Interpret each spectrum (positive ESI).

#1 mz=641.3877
86.0964:16[C5H12N+] 100.1121:18[C6H14N+] 140.1069:10[C8H14NO+] 151.0479:8[C5H8N2NaO2+] 152.0318:7[C5H7NNaO3+] 154.1227:35[C9H16NO+] 168.1019:13[C9H14NO2+] 169.0583:8[C5H10N2NaO3+] 182.1177:27[C10H16NO2+] 196.1334:15[C11H18NO2+] 197.0896:9[C7H14N2NaO3+] 210.1490:10[C12H20NO2+] 214.1439:8[C11H20NO3+] 237.0848:11[C9H14N2NaO4+] 251.1003:7[C10H16N2NaO4+] 254.1111:8[C9H17N3NaO4+] 261.1226:10[C14H17N2O3+] 264.0954:18[C10H15N3NaO4+] 279.1317:24[C12H20N2NaO4+] 325.1483:11[C12H22N4NaO5+] 361.1859:19 362.1672:11[C16H25N3NaO5+] 382.2715:42 389.1791:11[C17H26N4NaO5+] 390.1629:10[C17H25N3NaO6+] 407.1899:52[C17H28N4NaO6+] 409.2826:13 428.2776:12 494.3352:32[C28H45N3NaO3+] 495.3201:25 513.3299:163 514.3331:25 596.3672:55[C32H51N3NaO6+ (loss of CH3NO)] 597.3712:9 624.3611:24[C33H51N3NaO7+ (loss of NH3)] 641.3878:999[C33H54N4NaO7+ precursor]
-> Ion C33H54N4NaO7+, likely [M+Na]+ of C33H54N4O7; structure open. Eluted at 406 s.

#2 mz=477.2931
100.1121:53[C6H14N+] 123.0415:11[C5H8NaO2+] 135.0804:23[C9H11O+] 141.0523:15[C5H10NaO3+] 168.0996:8[C7H15NNaO2+] 173.0961:9[C12H13O+] 182.1539:48[C11H20NO+] 191.1067:52[C12H15O2+] 192.1103:9 209.1172:15[C12H17O3+] 210.1488:56[C12H20NO2+] 232.1307:155[C12H19NNaO2+] 233.1345:12 250.1414:48[C12H21NNaO3+] 350.1934:187[C17H29NNaO5+] 351.1965:22 477.2932:999[C24H42N2NaO6+ precursor]
-> Ion C24H42N2NaO6+, likely [M+Na]+ of C24H42N2O6; structure open. Likely class: Peptidomimetics. Eluted at 409 s.
Chance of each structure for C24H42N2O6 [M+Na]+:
- CCC(C)C1C(=O)OC(C(C)C)C(=O)N(C)C(C(C)CC)C(=O)OC(C(C)C)C(=O)N1C (11%)
- something else (89%)

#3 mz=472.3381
86.0964:349[C5H12N+] 100.1121:999[C6H14N+] 135.0804:45[C9H11O+] 170.1539:145[C10H20NO+] 174.1489:175[C9H20NO2+] 198.1490:76[C11H20NO2+] 200.1647:419[C11H22NO2+] 210.1489:229[C12H20NO2+] 228.1595:956[C12H22NO3+] 229.1631:66 274.2014:72[C14H28NO4+] 328.2117:680[C17H30NO5+] 329.2150:75 455.3116:477[C24H43N2O6+ (loss of NH3)] 456.3140:75
-> The ion is C24H46N3O6+. Likely class: Peptidomimetics. Eluted at 410 s.

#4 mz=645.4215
69.0336:146[C4H5O+] 81.0699:156[C6H9+] 84.0444:219[C4H6NO+] 93.0699:83[C7H9+] 95.0491:99[C6H7O+] 95.0855:285[C7H11+] 101.0710:178[C4H9N2O+] 103.0866:141[C4H11N2O+] 107.0855:115[C8H11+] 119.0856:97[C9H11+] 121.1012:91[C9H13+] 123.0804:110[C8H11O+] 129.0658:129[C5H9N2O2+] 130.0499:378[C5H8NO3+] 133.1012:96[C10H13+] 147.0764:465[C5H11N2O3+] 155.0815:446[C7H11N2O2+] 164.0705:321[C9H10NO2+] 172.1080:171[C7H14N3O2+] 181.0606:86[C8H9N2O3+] 185.0922:113[C8H13N2O3+] 197.0922:90[C9H13N2O3+] 214.1187:220[C9H16N3O3+] 215.1026:120[C9H15N2O4+] 221.1899:109[C15H25O+] 232.1292:999[C9H18N3O4+] 283.1400:206[C12H19N4O4+] 289.2526:767[C20H33O+] 290.2561:84 317.2837:126[C22H37O+] 345.2786:451[C23H37O2+] 363.2892:207[C23H39O3+] 414.3001:221[C26H40NO3+] 499.3526:87[C30H47N2O4+] 628.3964:113[C35H54N3O7+ (loss of NH3)] 645.4214:298[C35H57N4O7+ precursor]
-> Ion C35H57N4O7+, likely [M+H]+ of C35H56N4O7; structure open. Likely class: Peptidomimetics. Eluted at 410 s.
Chance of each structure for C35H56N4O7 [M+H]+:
- C=C1NC(=O)C(C)C(CCC(C)C(=O)C=CC(C)=CCCC(C)CCCCC)OC(=O)C(CCC(N)=O)NC(=O)C(C)CNC1=O (in silico) (18%)
- something else (82%)

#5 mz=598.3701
86.0964:581[C5H12N+] 100.1121:231[C6H14N+] 158.1175:351[C8H16NO2+] 168.1019:920[C9H14NO2+] 169.1053:48 172.1331:387[C9H18NO2+] 182.1176:999[C10H16NO2+] 183.1211:53 186.1125:557[C9H16NO3+] 186.1486:215[C10H20NO2+] 196.1332:800[C11H18NO2+] 197.1367:51 200.1281:496[C10H18NO3+] 214.1437:479[C11H20NO3+] 258.1336:197[C12H20NO5+] 272.1494:76[C13H22NO5+] 286.1648:184[C14H24NO5+] 300.1803:82[C15H26NO5+] 358.1858:62[C17H28NO7+] 385.2315:62 399.2480:42[C20H35N2O6+] 413.2642:41[C21H37N2O6+] 471.2697:97[C23H39N2O8+] 485.2858:147[C24H41N2O8+] 598.3685:81[C30H52N3O9+ precursor]
-> Ion C30H52N3O9+, likely [M+H]+ of C30H51N3O9; structure open. Likely class: Peptidomimetics. Eluted at 411 s.

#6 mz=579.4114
57.0702:78[C4H9+] 69.0336:315[C4H5O+] 69.0700:131[C5H9+] 71.0856:62[C5H11+] 83.0603:69[C4H7N2+] 83.0855:106[C6H11+] 84.0444:634[C4H6NO+] 86.0600:120[C4H8NO+] 97.1012:107[C7H13+] 101.0710:340[C4H9N2O+] 103.0866:228[C4H11N2O+] 111.1168:84[C8H15+] 112.0757:138[C6H10NO+] 124.0757:63[C7H10NO+] 129.0658:234[C5H9N2O2+] 130.0499:573[C5H8NO3+] 138.0550:73[C7H8NO2+] 147.0764:571[C5H11N2O3+] 155.0815:999[C7H11N2O2+] 172.1080:344[C7H14N3O2+] 181.0607:172[C8H9N2O3+] 185.0921:83[C8H13N2O3+] 186.0762:70[C8H12NO4+] 197.0922:118[C9H13N2O3+] 214.1186:231[C9H16N3O3+] 215.1027:178[C9H15N2O4+] 220.1080:55[C11H14N3O2+] 232.1292:710[C9H18N3O4+] 266.1134:70[C12H16N3O4+] 283.1400:280[C12H19N4O4+] 301.1506:69[C12H21N4O5+] 348.2894:264[C22H38NO2+] 415.3318:97[C26H43N2O2+] 433.3422:87[C26H45N2O3+] 562.3851:162[C31H52N3O6+ (loss of NH3)] 579.4109:277[C31H55N4O6+ precursor]
-> Ion C31H55N4O6+, likely [M+H]+ of C31H54N4O6; structure open. Eluted at 412 s.

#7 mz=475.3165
67.0545:49[C5H7+] 69.0700:135[C5H9+] 81.0700:71[C6H9+] 83.0855:62[C6H11+] 95.0855:62[C7H11+] 100.1123:55[C6H14N+] 135.0805:68[C9H11O+] 141.1387:43[C8H17N2+] 179.1068:114[C11H15O2+] 180.0655:117[C9H10NO3+] 191.1068:227[C12H15O2+] 197.0924:128[C9H13N2O3+] 236.1492:206[C10H22NO5+] 263.1755:121[C15H23N2O2+] 275.1758:82[C16H23N2O2+] 276.1470:245[C15H20N2O3+•] 277.1540:105[C15H21N2O3+] 291.1704:612[C16H23N2O3+] 292.1736:61 293.1861:63[C16H25N2O3+] 303.2321:88[C20H31O2+] 429.3112:236[C26H41N2O3+ (loss of CH2O2)] 430.3151:43 447.3215:85[C26H43N2O4+ (loss of CO)] 456.3688:43 457.3063:999[C27H41N2O4+ (loss of H2O)] 458.3097:177 475.3173:712[C27H43N2O5+ precursor]
-> The ion is C27H43N2O5+. Eluted at 413 s.

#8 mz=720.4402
100.1121:31[C6H14N+] 101.1154:7 141.0524:6[C5H10NaO3+] 182.1543:7[C11H20NO+] 200.1646:6 210.1491:29[C12H20NO2+] 228.1594:13 229.1627:9 232.1306:51[C12H19NNaO2+] 248.1258:28[C12H19NNaO3+] 250.1416:13[C12H21NNaO3+] 303.2676:8 350.1937:158 351.1973:15 366.1887:75 367.1920:8 368.2046:22[C17H31NNaO6+] 384.2010:7 477.2941:8 493.2904:11 577.3457:26[C29H50N2NaO8+] 593.3425:43 594.3463:9 720.4396:999[C36H63N3NaO10+ precursor]
-> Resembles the [M+Na]+ spectrum of a known compound (CCC(C)C1C(=O)OC(C(C)C)C(=O)N(C)C(C(C)C)C(=O)OC(C(C)C)C(=O)N(C)C(C(C)C)C(=O)OC(CC(C)C)C(=O)N1C, m/z 690.4300); the precursor differs by +CH2O. Likely C36H63N3O10, observed as [M+Na]+. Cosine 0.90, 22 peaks. Eluted at 413 s.

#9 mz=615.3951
86.0964:217[C5H12N+] 89.0597:68[C4H9O2+] 100.1121:194[C6H14N+] 133.0860:43[C6H13O3+] 158.1175:289[C8H16NO2+] 168.1019:999[C9H14NO2+] 169.1053:56 172.1331:187[C9H18NO2+] 182.1176:633[C10H16NO2+] 186.1125:578[C9H16NO3+] 186.1480:64[C10H20NO2+] 196.1332:285[C11H18NO2+] 200.1282:289[C10H18NO3+] 200.1645:66[C11H22NO2+] 210.1489:379[C12H20NO2+] 214.1438:177[C11H20NO3+] 227.2005:56[C14H27O2+] 228.1594:180[C12H22NO3+] 258.1337:135[C12H20NO5+] 272.1494:89[C13H22NO5+] 286.1648:146[C14H24NO5+] 300.1804:56[C15H26NO5+] 358.1856:47[C17H28NO7+] 413.2645:54[C21H37N2O6+] 471.2701:119[C23H39N2O8+] 485.2857:109[C24H41N2O8+] 570.3747:43[C29H52N3O8+ (loss of CH3NO)] 598.3696:460[C30H52N3O9+ (loss of NH3)] 599.3724:93
-> Ion C30H55N4O9+, likely [M+NH4]+ of C30H51N3O9; structure open. Likely class: Peptidomimetics. Eluted at 413 s.

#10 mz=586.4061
100.1121:999[C6H14N+] 200.1646:430[C11H22NO2+] 228.1594:752[C12H22NO3+] 229.1628:46
-> The ion is C30H56N3O8+. Likely class: Peptidomimetics. Eluted at 414 s.

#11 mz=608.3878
69.0700:17[C5H9+] 100.1122:37[C6H14N+] 114.0551:21[C5H8NO2+] 141.0523:55[C5H10NaO3+] 157.0970:16[C7H13N2O2+] 194.1176:40[C11H16NO2+] 210.1492:15[C12H20NO2+] 232.1307:39[C12H19NNaO2+] 250.1414:53[C12H21NNaO3+] 268.1522:42[C12H23NNaO4+] 296.1470:32[C13H23NNaO5+] 363.2255:33[C18H32N2NaO4+] 368.2043:364 369.2072:29 381.2358:112[C18H34N2NaO5+] 453.3070:34 481.3023:33 495.3060:23 508.3356:139[C25H47N3NaO6+] 509.3386:21 536.3319:15 608.3886:999[C30H55N3NaO8+ precursor]
-> The ion is C30H55N3NaO8+. Likely class: Peptidomimetics. This ion alone may not settle the call. Eluted at 414 s.

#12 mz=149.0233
65.0387:22[C5H5+ (loss of C3O3)] 81.0700:7 93.0336:18[C6H5O+ (loss of C2O2)] 93.0699:22 103.0546:8 105.0336:33[C7H5O+ (loss of CO2)] 107.0855:15 111.0441:11 121.0284:169[C7H5O2+ (loss of CO)] 121.0645:8 121.1011:10 122.0317:8 149.0234:999[C8H5O3+ precursor]
-> The ion is C8H5O3+. Eluted at 415 s.

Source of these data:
Species: Alternaria
Mass spectrometer: Q Exactive
Method: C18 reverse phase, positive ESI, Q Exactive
Extract: ethyl acetate
Time: 3 weeks
Material: fungal culture extract
Dataset: Chemical and Genetic Fungal Diversity
MassIVE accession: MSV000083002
